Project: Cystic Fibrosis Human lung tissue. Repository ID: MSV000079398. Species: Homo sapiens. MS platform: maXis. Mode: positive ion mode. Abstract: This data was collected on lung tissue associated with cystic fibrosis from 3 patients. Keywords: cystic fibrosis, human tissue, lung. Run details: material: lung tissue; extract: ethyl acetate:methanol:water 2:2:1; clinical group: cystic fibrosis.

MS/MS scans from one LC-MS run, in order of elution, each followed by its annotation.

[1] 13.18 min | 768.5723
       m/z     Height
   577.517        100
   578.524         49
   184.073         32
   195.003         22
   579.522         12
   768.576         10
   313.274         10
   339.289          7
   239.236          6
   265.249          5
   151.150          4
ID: No confident match or formula.

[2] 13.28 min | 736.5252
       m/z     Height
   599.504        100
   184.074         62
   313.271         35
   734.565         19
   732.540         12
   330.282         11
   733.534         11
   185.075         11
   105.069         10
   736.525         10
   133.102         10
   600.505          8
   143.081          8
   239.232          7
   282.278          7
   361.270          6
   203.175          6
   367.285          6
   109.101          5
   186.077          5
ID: Lipid: PC O-34:6 (C42H74NO7P, [M+H]+).
Assigned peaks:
- m/z 105.069 C8H9+
- m/z 109.101 C8H13+
- m/z 133.102 C10H13+
- m/z 282.278 C18H36NO+
- m/z 313.271 C19H37O3+
- m/z 330.282 C22H36NO+
- m/z 367.285 C22H39O4+
- m/z 599.504 C39H67O4+ (loss of C3H8NO3P)
- m/z 736.525 C42H75NO7P+ precursor

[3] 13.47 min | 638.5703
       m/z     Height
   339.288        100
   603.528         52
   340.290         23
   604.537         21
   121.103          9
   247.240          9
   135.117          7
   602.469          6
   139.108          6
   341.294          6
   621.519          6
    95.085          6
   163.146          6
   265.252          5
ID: Composition C39H76NO5+; not identified further. Likely class: Glycerolipids. (p = 1.00).
Assigned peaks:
- m/z 95.085 C7H11+
- m/z 121.103 C9H13+
- m/z 135.117 C10H15+
- m/z 247.240 C18H31+
- m/z 265.252 C18H33O+
- m/z 339.288 C21H39O3+

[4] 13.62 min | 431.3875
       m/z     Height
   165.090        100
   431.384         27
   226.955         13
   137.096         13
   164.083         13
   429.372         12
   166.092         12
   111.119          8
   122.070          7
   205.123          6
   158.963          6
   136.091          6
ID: [M+H]+ of C29H50O2: alpha-Tocopherol, Cc1c(C)c2c(c(C)c1O)CCC(C)(CCCC(C)CCCC(C)CCCC(C)C)O2, or an isomer much like it. Likely class: Prenol lipids. (p = 0.91).
Assigned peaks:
- m/z 137.096 C9H13O+
- m/z 165.090 C10H13O2+
- m/z 205.123 C13H17O2+
- m/z 431.384 C29H51O2+ precursor
Chance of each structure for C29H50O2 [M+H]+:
- alpha-Tocopherol, Cc1c(C)c2c(c(C)c1O)CCC(C)(CCCC(C)CCCC(C)CCCC(C)C)O2 (0.13)
- not listed (0.87)

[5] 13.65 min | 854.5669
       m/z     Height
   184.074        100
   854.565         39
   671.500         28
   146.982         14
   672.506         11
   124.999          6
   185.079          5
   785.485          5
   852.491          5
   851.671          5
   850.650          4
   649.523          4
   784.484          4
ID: Composition C48H82NNaO8P+; not identified further. Another ion of the same compound would help confirm this. (p = 0.92).
Assigned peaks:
- m/z 784.484 C43H72NNaO8P+ (loss of C5H10)
- m/z 854.565 C48H82NNaO8P+ precursor

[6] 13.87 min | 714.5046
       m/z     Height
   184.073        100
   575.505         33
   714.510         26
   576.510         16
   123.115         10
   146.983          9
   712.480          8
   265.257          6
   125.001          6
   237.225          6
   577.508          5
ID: Composition C37H74NNaO8P+; not identified further. Another ion of the same compound would help confirm this. (p = 0.96).
Assigned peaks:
- m/z 575.505 C35H68NaO4+ (loss of C2H6NO4P)
- m/z 714.510 C37H74NNaO8P+ precursor

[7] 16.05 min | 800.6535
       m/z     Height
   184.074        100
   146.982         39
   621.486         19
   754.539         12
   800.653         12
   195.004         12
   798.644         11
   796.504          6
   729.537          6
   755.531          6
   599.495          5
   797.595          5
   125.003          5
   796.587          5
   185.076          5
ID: C46H91NO7P+; most likely C46H90NO7P as [M+H]+. No structure assigned. (p = 0.91).
Assigned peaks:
- m/z 195.004 C5H8O6P+
- m/z 621.486 C34H70O7P+ (loss of C12H21N)
- m/z 800.653 C46H91NO7P+ precursor

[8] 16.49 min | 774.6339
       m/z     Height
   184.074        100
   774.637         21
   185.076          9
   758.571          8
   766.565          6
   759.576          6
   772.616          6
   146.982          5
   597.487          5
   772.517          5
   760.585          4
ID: C44H89NO7P+; most likely C44H88NO7P as [M+H]+. No structure assigned. Likely class: Glycerophospholipids. (p = 0.91).
Assigned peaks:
- m/z 597.487 C32H70O7P+ (loss of C12H19N)
- m/z 774.637 C44H89NO7P+ precursor

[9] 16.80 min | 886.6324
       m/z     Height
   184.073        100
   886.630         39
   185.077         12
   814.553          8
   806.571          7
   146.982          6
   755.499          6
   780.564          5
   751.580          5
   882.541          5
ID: C52H89NO8P+; most likely C52H88NO8P as [M+H]+. No structure assigned. (p = 0.97).
Assigned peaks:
- m/z 755.499 C45H72O7P+ (loss of C7H17NO)
- m/z 780.564 C48H79NO5P+ (loss of C4H10O3)
- m/z 806.571 C46H81NO8P+ (loss of C6H8)
- m/z 886.630 C52H89NO8P+ precursor

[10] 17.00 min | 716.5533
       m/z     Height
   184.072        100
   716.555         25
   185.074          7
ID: C40H79NO7P+; most likely C40H78NO7P as [M+H]+. No structure assigned. (p = 0.94)
